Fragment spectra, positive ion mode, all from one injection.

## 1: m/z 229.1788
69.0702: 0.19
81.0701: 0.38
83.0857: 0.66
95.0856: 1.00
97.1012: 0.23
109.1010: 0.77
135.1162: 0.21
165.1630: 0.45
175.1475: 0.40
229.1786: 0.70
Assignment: Ion formula C13H25O3+; adduct and structure open. Class: Fatty Acyls. (p = 1.00). Eluted at 16.7 min.
Assigned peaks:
  229.1786 C13H25O3+ (precursor)
  175.1475 C13H19+ (loss of 3 H2O)
  165.1630 C12H21+ (loss of CH2O2 + H2O)
  135.1162 C10H15+ (loss of C3H10O3)
  109.1010 C8H13+
  97.1012 C7H13+
  95.0856 C7H11+
  83.0857 C6H11+
  81.0701 C6H9+
  69.0702 C5H9+

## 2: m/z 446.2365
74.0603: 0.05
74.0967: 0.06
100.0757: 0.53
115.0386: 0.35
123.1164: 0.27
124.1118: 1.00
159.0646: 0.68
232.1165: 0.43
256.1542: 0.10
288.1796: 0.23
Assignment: Ion formula C21H36NO9+; adduct and structure open. (p = 0.91). Eluted at 18.2 min.
Assigned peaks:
  288.1796 C14H26NO5+
  256.1542 C13H22NO4+
  159.0646 C7H11O4+
  124.1118 C8H14N+
  123.1164 C9H15+
  115.0386 C5H7O3+
  100.0757 C5H10NO+
  74.0967 C4H12N+
  74.0603 C3H8NO+

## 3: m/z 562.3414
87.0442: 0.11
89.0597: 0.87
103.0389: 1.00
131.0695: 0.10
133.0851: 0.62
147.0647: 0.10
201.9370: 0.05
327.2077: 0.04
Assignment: Likely formula C24H48O13 ([M+NH4]+, ion C24H52NO13+). Class: Carboxylic acids and derivatives. (p = 0.97). Eluted at 10.3 min.
Candidates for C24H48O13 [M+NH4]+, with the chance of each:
  CCOC(=O)COCCOCCOCCOCCOCCOCCOCCOCCOCCOCCO (in silico) (19%)
  COC(=O)CCOCCOCCOCCOCCOCCOCCOCCOCCOCCOCCO (3%)
  something else (78%)
Assigned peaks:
  147.0647 C6H11O4+
  133.0851 C6H13O3+
  131.0695 C6H11O3+
  103.0389 C4H7O3+
  89.0597 C4H9O2+
  87.0442 C4H7O2+

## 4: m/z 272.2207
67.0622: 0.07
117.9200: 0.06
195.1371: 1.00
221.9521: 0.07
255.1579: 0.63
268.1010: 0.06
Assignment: Ion formula C15H30NO3+; adduct and structure open. (p = 0.98). Eluted at 16.0 min.
Assigned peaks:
  195.1371 C12H19O2+ (loss of C3H11NO)

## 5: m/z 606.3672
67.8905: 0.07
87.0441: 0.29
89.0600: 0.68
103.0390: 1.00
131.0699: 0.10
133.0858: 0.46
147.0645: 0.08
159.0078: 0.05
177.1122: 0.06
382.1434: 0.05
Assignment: Likely formula C26H52O14 ([M+NH4]+, ion C26H56NO14+). (p = 0.97). Eluted at 10.5 min.
Candidates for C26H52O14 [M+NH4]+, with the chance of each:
  CCOC(=O)COCCOCCOCCOCCOCCOCCOCCOCCOCCOCCOCCO (in silico) (11%)
  COC(=O)CCOCCOCCOCCOCCOCCOCCOCCOCCOCCOCCOCCO (6%)
  something else (83%)
Assigned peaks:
  177.1122 C8H17O4+
  147.0645 C6H11O4+
  133.0858 C6H13O3+
  131.0699 C6H11O3+
  103.0390 C4H7O3+
  89.0600 C4H9O2+
  87.0441 C4H7O2+

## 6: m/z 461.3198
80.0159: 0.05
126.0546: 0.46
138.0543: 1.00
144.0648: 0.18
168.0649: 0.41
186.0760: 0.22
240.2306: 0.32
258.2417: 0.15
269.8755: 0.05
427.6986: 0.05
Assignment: Likely formula C23H44N2O7 ([M+H]+, ion C23H45N2O7+). (p = 0.95). Eluted at 16.9 min.
Assigned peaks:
  258.2417 C15H32NO2+
  186.0760 C8H12NO4+
  168.0649 C8H10NO3+
  144.0648 C6H10NO3+
  138.0543 C7H8NO2+
  126.0546 C6H8NO2+

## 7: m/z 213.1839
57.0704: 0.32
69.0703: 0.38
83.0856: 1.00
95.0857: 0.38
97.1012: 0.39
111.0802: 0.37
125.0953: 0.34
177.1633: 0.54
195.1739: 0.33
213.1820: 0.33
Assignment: Level 3: related to the [M+H-H2O]+ ion of 12-Hydroxy lauric acid, O=C(O)CCCCCCCCCCCO, with +CH2 (+14.0157 Da). (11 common, 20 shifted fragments) That gives C13H25O2+. Likely change: one more CH2 (methylated form or homolog). The scaffold is a hypothesis. Eluted at 18.9 min.
Assigned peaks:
  213.1820 C13H25O2+ (precursor)
  195.1739 C13H23O+ (loss of H2O)
  177.1633 C13H21+ (loss of 2 H2O)
  125.0953 C8H13O+ (loss of C5H12O)
  111.0802 C7H11O+
  97.1012 C7H13+
  95.0857 C7H11+
  83.0856 C6H11+
  69.0703 C5H9+
  57.0704 C4H9+

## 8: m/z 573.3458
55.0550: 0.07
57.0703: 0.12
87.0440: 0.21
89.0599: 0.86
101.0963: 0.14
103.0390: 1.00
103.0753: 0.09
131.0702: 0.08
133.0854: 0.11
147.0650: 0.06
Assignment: Ion formula C26H53O13+; adduct and structure open. Another ion of the same compound would help confirm this. (p = 0.91). Eluted at 13.4 min.
Assigned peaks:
  147.0650 C6H11O4+
  133.0854 C6H13O3+
  131.0702 C6H11O3+
  103.0753 C5H11O2+
  103.0390 C4H7O3+
  101.0963 C6H13O+
  89.0599 C4H9O2+
  87.0440 C4H7O2+
  57.0703 C4H9+
  55.0550 C4H7+

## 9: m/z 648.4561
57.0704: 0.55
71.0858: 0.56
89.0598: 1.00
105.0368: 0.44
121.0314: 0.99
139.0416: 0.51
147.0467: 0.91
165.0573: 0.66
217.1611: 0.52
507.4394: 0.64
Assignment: phosphatidylethanolamine; PE 29:1; C34H66NO8P; [M+H]+. Eluted at 17.6 min.
Assigned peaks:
  507.4394 C32H59O4+
  165.0573 C12H7N+•
  71.0858 C5H11+
  57.0704 C4H9+

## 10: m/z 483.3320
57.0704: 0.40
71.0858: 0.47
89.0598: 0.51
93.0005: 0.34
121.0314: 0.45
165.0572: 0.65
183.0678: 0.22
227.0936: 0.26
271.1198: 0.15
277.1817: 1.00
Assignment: Ion formula C24H51O7S+; adduct and structure open. Another ion of the same compound would help confirm this. (p = 0.92). Eluted at 19.6 min.
Assigned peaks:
  277.1817 C14H29O3S+
  271.1198 C10H23O6S+
  227.0936 C8H19O5S+
  183.0678 C6H15O4S+
  165.0572 C6H13O3S+
  121.0314 C4H9O2S+
  93.0005 C2H5O2S+
  71.0858 C5H11+
  57.0704 C4H9+

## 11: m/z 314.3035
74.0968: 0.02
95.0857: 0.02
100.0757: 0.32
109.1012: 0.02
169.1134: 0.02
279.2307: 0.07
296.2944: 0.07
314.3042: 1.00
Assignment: Ion formula C19H40NO2+; adduct and structure open. (p = 0.99). Eluted at 19.8 min.
Candidates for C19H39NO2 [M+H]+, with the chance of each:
  6-hydroxy-2,6,10,11-tetramethylpentadecanamide, CCCCC(C)C(C)CCCC(C)(O)CCCC(C)C(N)=O (4%)
  5-(tetradecylamino)pentanoic acid, CCCCCCCCCCCCCCNCCCCC(=O)O (4%)
  CCCCCCCCCCCCC(O)CC(=O)NCC(C)C (in silico) (3%)
  something else (89%)
Assigned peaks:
  314.3042 C19H40NO2+ (precursor)
  296.2944 C19H38NO+ (loss of H2O)
  109.1012 C8H13+
  100.0757 C5H10NO+
  95.0857 C7H11+
  74.0968 C4H12N+

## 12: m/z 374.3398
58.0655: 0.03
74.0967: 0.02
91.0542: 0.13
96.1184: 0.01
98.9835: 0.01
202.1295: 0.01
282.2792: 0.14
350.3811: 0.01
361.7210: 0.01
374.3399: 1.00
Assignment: Likely formula C25H44NO ([M]+, ion C25H44NO+). Class: Benzene and substituted derivatives. (p = 0.94). Eluted at 18.4 min.
Candidates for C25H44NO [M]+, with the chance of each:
  benzyl-hexadecanoyl-dimethylazanium, CCCCCCCCCCCCCCCC(=O)[N+](C)(C)Cc1ccccc1 (16%)
  CC(=O)CCCCCCCCCCCCCC[N+](C)(C)Cc1ccccc1 (in silico) (14%)
  something else (70%)
Assigned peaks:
  374.3399 C25H44NO+ (precursor)
  282.2792 C18H36NO+ (loss of C7H8)
  91.0542 C7H7+
  74.0967 C4H12N+
  58.0655 C3H8N+

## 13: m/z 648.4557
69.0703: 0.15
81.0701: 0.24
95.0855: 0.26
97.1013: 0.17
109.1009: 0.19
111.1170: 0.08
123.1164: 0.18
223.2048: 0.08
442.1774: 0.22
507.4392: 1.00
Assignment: [M+H]+ of PE 29:1, C34H66NO8P (rule-based lipid annotation). Eluted at 17.2 min.
Assigned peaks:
  507.4392 C32H59O4+
  223.2048 C15H27O+
  123.1164 C9H15+
  111.1170 C8H15+
  109.1009 C8H13+
  97.1013 C7H13+
  95.0855 C7H11+
  81.0701 C6H9+
  69.0703 C5H9+

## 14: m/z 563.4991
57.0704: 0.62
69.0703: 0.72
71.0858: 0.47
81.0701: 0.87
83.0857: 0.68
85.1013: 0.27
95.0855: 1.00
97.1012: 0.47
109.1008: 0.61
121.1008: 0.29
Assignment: Ion formula C36H67O4+; adduct and structure open. Class: Glycerolipids. (p = 0.99). Eluted at 19.7 min.
Assigned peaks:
  121.1008 C9H13+
  109.1008 C8H13+
  97.1012 C7H13+
  95.0855 C7H11+
  85.1013 C6H13+
  83.0857 C6H11+
  81.0701 C6H9+
  71.0858 C5H11+
  69.0703 C5H9+
  57.0704 C4H9+

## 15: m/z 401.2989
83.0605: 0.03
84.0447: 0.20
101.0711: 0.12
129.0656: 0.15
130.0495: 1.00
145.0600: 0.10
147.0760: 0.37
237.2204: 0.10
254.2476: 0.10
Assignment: Likely formula C21H40N2O5 ([M+H]+, ion C21H41N2O5+). Class: Carboxylic acids and derivatives. (p = 0.98). Eluted at 19.2 min.
Candidates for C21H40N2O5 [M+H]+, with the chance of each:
  CCCCCCCCC(O)CCCCCCC(=O)NC(CCC(N)=O)C(=O)O (in silico) (9%)
  3-hydroxyhexadecanoyl glutamine, CCCCCCCCCCCCCC(O)CC(=O)NC(CCC(N)=O)C(=O)O (in silico) (7%)
  NC(=O)CCC(NC(=O)CCCCCCCCCCCCCCCO)C(=O)O (in silico) (5%)
  something else (79%)
Assigned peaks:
  254.2476 C16H32NO+
  237.2204 C16H29O+
  147.0760 C5H11N2O3+
  145.0600 C5H9N2O3+
  130.0495 C5H8NO3+
  129.0656 C5H9N2O2+
  101.0711 C4H9N2O+
  84.0447 C4H6NO+

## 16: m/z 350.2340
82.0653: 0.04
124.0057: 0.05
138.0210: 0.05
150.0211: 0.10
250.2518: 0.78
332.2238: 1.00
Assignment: Likely formula C17H35NO4S ([M+H]+, ion C17H36NO4S+). (p = 0.89). Eluted at 17.6 min.
Assigned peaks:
  332.2238 C17H34NO3S+ (loss of H2O)
  250.2518 C17H32N+ (loss of H4O4S)
  150.0211 C4H8NO3S+
  138.0210 C3H8NO3S+
  124.0057 C2H6NO3S+
  82.0653 C5H8N+

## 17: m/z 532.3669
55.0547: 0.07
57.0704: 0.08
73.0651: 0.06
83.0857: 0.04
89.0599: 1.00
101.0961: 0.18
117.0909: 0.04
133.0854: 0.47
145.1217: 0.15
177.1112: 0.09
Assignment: Likely formula C24H50O11 ([M+NH4]+, ion C24H54NO11+). Class: Organooxygen compounds. (p = 0.92). Eluted at 13.1 min.
Candidates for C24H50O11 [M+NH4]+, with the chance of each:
  CC(CO)OCC(C)OCC(C)OCC(C)OCCOCCOCCOCCOCCOCCO (in silico) (8%)
  CCCCOCCOCCOCCOCCOCCOCCOCCOCCOCCOCCO (8%)
  CCC(C)OCCOCCOCCOCCOCCOCCOCCOCCOCCOCCO (4%)
  something else (80%)
Assigned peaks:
  177.1112 C8H17O4+
  145.1217 C8H17O2+
  133.0854 C6H13O3+
  101.0961 C6H13O+
  89.0599 C4H9O2+
  73.0651 C4H9O+
  57.0704 C4H9+
  55.0547 C4H7+

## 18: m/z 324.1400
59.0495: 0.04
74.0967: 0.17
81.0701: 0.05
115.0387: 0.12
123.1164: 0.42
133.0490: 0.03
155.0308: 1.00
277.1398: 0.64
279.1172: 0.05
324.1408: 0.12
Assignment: Likely formula C14H23NO6 ([M+Na]+, ion C14H23NNaO6+). Class: Fatty Acyls. (p = 0.95). Eluted at 18.1 min.
Assigned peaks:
  324.1408 C14H23NNaO6+ (precursor)
  155.0308 C5H8NaO4+
  123.1164 C9H15+
  115.0387 C5H7O3+
  81.0701 C6H9+
  74.0967 C4H12N+
  59.0495 C3H7O+

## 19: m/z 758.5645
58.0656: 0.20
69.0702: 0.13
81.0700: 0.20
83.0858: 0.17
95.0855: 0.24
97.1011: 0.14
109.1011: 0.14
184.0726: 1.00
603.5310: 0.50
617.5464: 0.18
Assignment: Ion formula C42H81NO8P+; adduct and structure open. Class: Glycerophospholipids. (p = 0.98). Eluted at 19.7 min.
Assigned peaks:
  184.0726 C5H15NO4P+
  109.1011 C8H13+
  97.1011 C7H13+
  95.0855 C7H11+
  83.0858 C6H11+
  81.0700 C6H9+
  69.0702 C5H9+
  58.0656 C3H8N+

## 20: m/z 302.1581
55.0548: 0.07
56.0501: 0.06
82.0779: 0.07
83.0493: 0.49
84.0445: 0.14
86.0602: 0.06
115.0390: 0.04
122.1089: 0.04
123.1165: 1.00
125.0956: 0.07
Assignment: Ion formula C14H24NO6+; adduct and structure open. (p = 0.96). Eluted at 18.1 min.
Assigned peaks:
  125.0956 C8H13O+
  123.1165 C9H15+
  86.0602 C4H8NO+
  84.0445 C4H6NO+
  83.0493 C5H7O+
  56.0501 C3H6N+
  55.0548 C4H7+

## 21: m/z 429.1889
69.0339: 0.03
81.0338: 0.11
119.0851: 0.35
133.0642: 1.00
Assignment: Tentative composition C24H29O7+. (p = 0.88). Eluted at 16.1 min.
Assigned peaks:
  133.0642 C9H9O+
  119.0851 C9H11+
  81.0338 C5H5O+

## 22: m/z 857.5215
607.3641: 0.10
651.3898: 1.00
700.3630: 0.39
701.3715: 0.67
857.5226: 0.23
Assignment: No annotation. Eluted at 18.6 min.

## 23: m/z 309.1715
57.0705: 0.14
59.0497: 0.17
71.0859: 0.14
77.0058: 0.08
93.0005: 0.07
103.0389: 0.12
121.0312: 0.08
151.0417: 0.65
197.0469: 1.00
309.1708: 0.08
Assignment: The ion is best explained as C14H29O5S+. Eluted at 15.5 min.
Assigned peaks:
  309.1708 C14H29O5S+ (precursor)
  197.0469 C6H13O5S+
  151.0417 C5H11O3S+
  121.0312 C4H9O2S+
  103.0389 C4H7O3+
  93.0005 C2H5O2S+
  77.0058 C2H5OS+
  71.0859 C5H11+
  59.0497 C3H7O+
  57.0705 C4H9+

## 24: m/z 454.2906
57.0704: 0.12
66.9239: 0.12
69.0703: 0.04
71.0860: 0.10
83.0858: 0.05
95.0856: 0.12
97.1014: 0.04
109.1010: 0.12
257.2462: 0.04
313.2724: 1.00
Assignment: Lipid: LPE 16:0 (C21H44NO7P, [M+H]+). Eluted at 19.2 min.
Assigned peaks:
  313.2724 C19H37O3+
  109.1010 C8H13+
  97.1014 C7H13+
  95.0856 C7H11+
  83.0858 C6H11+
  71.0860 C5H11+
  57.0704 C4H9+

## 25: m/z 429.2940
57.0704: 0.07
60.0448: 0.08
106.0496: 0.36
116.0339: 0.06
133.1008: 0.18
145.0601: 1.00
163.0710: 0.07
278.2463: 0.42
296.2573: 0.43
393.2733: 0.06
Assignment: Likely formula C22H40N2O6 ([M+H]+, ion C22H41N2O6+). Class: Carboxylic acids and derivatives. (p = 0.94). Eluted at 18.6 min.
Assigned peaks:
  393.2733 C22H37N2O4+ (loss of 2 H2O)
  296.2573 C18H34NO2+
  278.2463 C18H32NO+
  163.0710 C5H11N2O4+
  145.0601 C5H9N2O3+
  133.1008 C10H13+
  116.0339 C4H6NO3+
  106.0496 C3H8NO3+
  60.0448 C2H6NO+
  57.0704 C4H9+

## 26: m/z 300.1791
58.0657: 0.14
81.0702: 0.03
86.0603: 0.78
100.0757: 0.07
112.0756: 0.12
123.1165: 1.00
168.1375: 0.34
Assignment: Ion formula C15H26NO5+; adduct and structure open. (p = 1.00). Eluted at 14.2 min.
Assigned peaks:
  168.1375 C10H18NO+
  123.1165 C9H15+
  112.0756 C6H10NO+
  100.0757 C5H10NO+
  86.0603 C4H8NO+
  58.0657 C3H8N+

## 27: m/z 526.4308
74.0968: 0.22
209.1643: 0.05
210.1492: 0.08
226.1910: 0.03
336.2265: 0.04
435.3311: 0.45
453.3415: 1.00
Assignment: No annotation. Eluted at 10.5 min.

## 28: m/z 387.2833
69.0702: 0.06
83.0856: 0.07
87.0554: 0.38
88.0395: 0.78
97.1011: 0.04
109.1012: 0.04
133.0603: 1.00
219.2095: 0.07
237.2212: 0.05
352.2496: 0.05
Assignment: Likely formula C20H38N2O5 ([M+H]+, ion C20H39N2O5+). Class: Carboxylic acids and derivatives. (p = 0.99). Eluted at 19.3 min.
Assigned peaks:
  237.2212 C16H29O+
  219.2095 C16H27+
  133.0603 C4H9N2O3+
  109.1012 C8H13+
  97.1011 C7H13+
  88.0395 C3H6NO2+
  87.0554 C3H7N2O+
  83.0856 C6H11+
  69.0702 C5H9+

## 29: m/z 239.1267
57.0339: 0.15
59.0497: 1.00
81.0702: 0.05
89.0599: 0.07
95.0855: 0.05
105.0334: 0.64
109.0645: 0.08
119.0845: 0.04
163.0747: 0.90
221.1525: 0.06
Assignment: Likely formula C13H18O4 ([M+H]+, ion C13H19O4+). Class: Benzene and substituted derivatives. (p = 0.96). Eluted at 14.7 min.
Candidates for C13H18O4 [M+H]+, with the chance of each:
  1-(2-hydroxypropoxy)propan-2-yl benzoate, CC(O)COCC(C)OC(=O)c1ccccc1 (10%)
  something else (90%)
Assigned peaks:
  163.0747 C10H11O2+ (loss of C3H8O2)
  119.0845 C9H11+
  109.0645 C7H9O+
  105.0334 C7H5O+
  95.0855 C7H11+
  89.0599 C4H9O2+
  81.0702 C6H9+
  59.0497 C3H7O+
  57.0339 C3H5O+

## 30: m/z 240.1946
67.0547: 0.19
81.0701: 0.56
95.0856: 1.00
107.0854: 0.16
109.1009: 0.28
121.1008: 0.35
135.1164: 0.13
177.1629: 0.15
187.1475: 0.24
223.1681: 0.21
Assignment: Ion formula C14H26NO2+; adduct and structure open. (p = 0.99). Eluted at 15.8 min.
Assigned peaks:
  223.1681 C14H23O2+ (loss of NH3)
  187.1475 C14H19+ (loss of 2 H2O + NH3)
  177.1629 C13H21+ (loss of CH5NO2)
  135.1164 C10H15+
  121.1008 C9H13+
  109.1009 C8H13+
  107.0854 C8H11+
  95.0856 C7H11+
  81.0701 C6H9+
  67.0547 C5H7+

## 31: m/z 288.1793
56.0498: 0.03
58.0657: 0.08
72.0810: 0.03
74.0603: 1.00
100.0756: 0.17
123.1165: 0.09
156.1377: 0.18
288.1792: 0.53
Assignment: Likely formula C14H25NO5 ([M+H]+, ion C14H26NO5+). (p = 0.99). Eluted at 14.9 min.
Candidates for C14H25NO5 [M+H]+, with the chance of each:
  COC(=O)CCC(=O)OC1CC(C)(C)N(O)C(C)(C)C1 (16%)
  CC1(C)CC(OC(=O)CCCC(=O)O)CC(C)(C)N1O (in silico) (11%)
  CC(CC(=O)O)C(=O)OC1CC(C)(C)N(O)C(C)(C)C1 (4%)
  something else (69%)
Assigned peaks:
  288.1792 C14H26NO5+ (precursor)
  156.1377 C9H18NO+
  123.1165 C9H15+
  100.0756 C5H10NO+
  74.0603 C3H8NO+
  58.0657 C3H8N+

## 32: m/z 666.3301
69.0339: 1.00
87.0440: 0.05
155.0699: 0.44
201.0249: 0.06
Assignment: Likely formula C30H48O15 ([M+NH4]+, ion C30H52NO15+). Class: Carboxylic acids and derivatives. (p = 0.94). Eluted at 16.1 min.
Candidates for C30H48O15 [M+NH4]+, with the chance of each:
  CCOC(=O)CC(C)OC(=O)CC(C)OC(=O)CC(C)OC(=O)CC(C)OC(=O)CC(C)OC(=O)CC(C)OC(=O)CC(C)O (in silico) (17%)
  something else (83%)
Assigned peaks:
  155.0699 C8H11O3+
  87.0440 C4H7O2+
  69.0339 C4H5O+

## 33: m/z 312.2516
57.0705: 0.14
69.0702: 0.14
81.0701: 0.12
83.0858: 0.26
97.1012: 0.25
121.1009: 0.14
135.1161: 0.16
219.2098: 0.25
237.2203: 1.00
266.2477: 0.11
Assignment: Ion formula C18H34NO3+; adduct and structure open. (p = 1.00). Eluted at 19.2 min.
Assigned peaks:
  266.2477 C17H32NO+ (loss of CH2O2)
  237.2203 C16H29O+ (loss of C2H5NO2)
  219.2098 C16H27+ (loss of C2H7NO3)
  135.1161 C10H15+
  121.1009 C9H13+
  97.1012 C7H13+
  83.0858 C6H11+
  81.0701 C6H9+
  69.0702 C5H9+
  57.0705 C4H9+

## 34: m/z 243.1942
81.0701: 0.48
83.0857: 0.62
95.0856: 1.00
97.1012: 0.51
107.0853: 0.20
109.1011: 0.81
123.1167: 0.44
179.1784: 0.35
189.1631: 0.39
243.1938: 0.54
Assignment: Level 3: related to FA 18:2;O, with -C4H6 (-54.0470 Da). 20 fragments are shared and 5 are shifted. Ion C14H27O3+, neutral C14H26O3. The scaffold is a hypothesis. Eluted at 17.8 min.
Assigned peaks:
  243.1938 C14H27O3+ (precursor)
  189.1631 C14H21+ (loss of 3 H2O)
  123.1167 C9H15+
  109.1011 C8H13+
  107.0853 C8H11+
  97.1012 C7H13+
  95.0856 C7H11+
  83.0857 C6H11+
  81.0701 C6H9+

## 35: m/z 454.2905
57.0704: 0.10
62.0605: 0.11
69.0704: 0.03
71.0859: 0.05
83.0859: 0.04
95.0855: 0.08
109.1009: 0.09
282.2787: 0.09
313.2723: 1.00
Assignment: Lipid: LPE 16:0 (C21H44NO7P, [M+H]+). Eluted at 19.7 min.
Assigned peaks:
  313.2723 C19H37O3+
  282.2787 C18H36NO+
  109.1009 C8H13+
  95.0855 C7H11+
  83.0859 C6H11+
  71.0859 C5H11+
  62.0605 C2H8NO+
  57.0704 C4H9+

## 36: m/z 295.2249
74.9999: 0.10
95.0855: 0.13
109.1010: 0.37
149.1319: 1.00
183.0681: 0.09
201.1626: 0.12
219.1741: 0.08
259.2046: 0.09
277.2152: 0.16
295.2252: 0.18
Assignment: Ion formula C18H31O3+; adduct and structure open. (p = 0.99). Eluted at 19.3 min.
Assigned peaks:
  295.2252 C18H31O3+ (precursor)
  277.2152 C18H29O2+ (loss of H2O)
  259.2046 C18H27O+ (loss of 2 H2O)
  219.1741 C15H23O+ (loss of C3H8O2)
  201.1626 C15H21+ (loss of C3H10O3)
  149.1319 C11H17+
  109.1010 C8H13+
  95.0855 C7H11+

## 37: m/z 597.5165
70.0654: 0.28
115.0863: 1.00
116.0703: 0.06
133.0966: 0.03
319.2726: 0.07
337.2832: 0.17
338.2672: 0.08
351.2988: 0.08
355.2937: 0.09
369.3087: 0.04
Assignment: Ion formula C35H69N2O5+; adduct and structure open. Class: Carboxylic acids and derivatives. (p = 1.00). Eluted at 17.8 min.
Assigned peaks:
  355.2937 C20H39N2O3+
  351.2988 C21H39N2O2+
  338.2672 C20H36NO3+
  337.2832 C20H37N2O2+
  319.2726 C20H35N2O+
  116.0703 C5H10NO2+
  115.0863 C5H11N2O+
  70.0654 C4H8N+

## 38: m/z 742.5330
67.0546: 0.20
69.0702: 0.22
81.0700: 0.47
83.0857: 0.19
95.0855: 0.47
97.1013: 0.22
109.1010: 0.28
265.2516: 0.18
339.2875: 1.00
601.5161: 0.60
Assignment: Level 3: PE 36:3 | C41H76NO8P | [M+H]+. Eluted at 19.5 min.
Assigned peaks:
  601.5161 C39H69O4+
  339.2875 C21H39O3+
  265.2516 C18H33O+
  109.1010 C8H13+
  97.1013 C7H13+
  95.0855 C7H11+
  83.0857 C6H11+
  81.0700 C6H9+
  69.0702 C5H9+
  67.0546 C5H7+

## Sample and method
Sample origin: Maribacter dokdonensis
MS platform: Q Exactive Plus
Preparation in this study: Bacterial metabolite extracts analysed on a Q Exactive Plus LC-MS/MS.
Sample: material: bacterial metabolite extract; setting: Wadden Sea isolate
Project: microbeMASST submission MPI Bremen
